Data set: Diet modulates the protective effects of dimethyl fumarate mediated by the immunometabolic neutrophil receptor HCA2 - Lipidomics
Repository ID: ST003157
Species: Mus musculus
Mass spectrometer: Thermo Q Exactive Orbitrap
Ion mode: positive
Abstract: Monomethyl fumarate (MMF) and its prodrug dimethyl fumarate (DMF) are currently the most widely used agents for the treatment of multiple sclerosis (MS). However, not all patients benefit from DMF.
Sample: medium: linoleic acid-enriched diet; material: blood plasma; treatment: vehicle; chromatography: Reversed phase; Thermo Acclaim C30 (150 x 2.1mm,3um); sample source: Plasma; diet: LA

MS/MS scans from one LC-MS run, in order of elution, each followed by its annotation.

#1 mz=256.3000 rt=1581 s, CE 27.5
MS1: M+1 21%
256.3005/100 [C17H38N+ (precursor)] 89.0541/1 63.8856/1 60.0812/1 [C3H10N+]
Annotation?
Ion formula C17H38N+; adduct and structure open. Estimated probability 0.92.

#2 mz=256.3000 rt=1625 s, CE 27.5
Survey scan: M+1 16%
256.3005/100 [C17H38N+ (precursor)] 173.0840/1 91.9537/1 60.0812/1 [C3H10N+]
What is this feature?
Ion formula C17H38N+; adduct and structure open. Estimated probability 1.00.

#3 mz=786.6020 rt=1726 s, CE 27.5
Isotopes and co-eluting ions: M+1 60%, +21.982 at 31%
595.0839/19 548.7538/23 521.7412/19 444.2029/21 442.4371/20 341.7947/19 184.0736/100 [C5H15NO4P+] 94.9637/20 91.9490/29 59.9535/16
Annotation?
Level 3: PC 36:2 | C44H84NO8P | [M+H]+.

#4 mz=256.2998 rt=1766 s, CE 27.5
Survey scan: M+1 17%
256.3005/100 [C17H38N+ (precursor)] 91.9518/1 71.0235/1 60.0811/1 [C3H10N+]
Best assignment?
Ion formula C17H38N+; adduct and structure open. Estimated probability 0.92.
Structure candidates for C17H38N [M]+, most likely first: Trimethyltetradecylammonium, CCCCCCCCCCCCCC[N+](C)(C)C 41%; none of these 59%

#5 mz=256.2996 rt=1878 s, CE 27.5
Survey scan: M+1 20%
256.3005/100 [C17H38N+ (precursor)] 151.1297/1 91.9522/1 60.0811/1 [C3H10N+] 57.0702/1 [C4H9+]
Identity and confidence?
Ion formula C17H38N+; adduct and structure open. Estimated probability 0.94.
Structure candidates for C17H38N [M]+, most likely first: Trimethyltetradecylammonium, CCCCCCCCCCCCCC[N+](C)(C)C 30%; none of these 70%
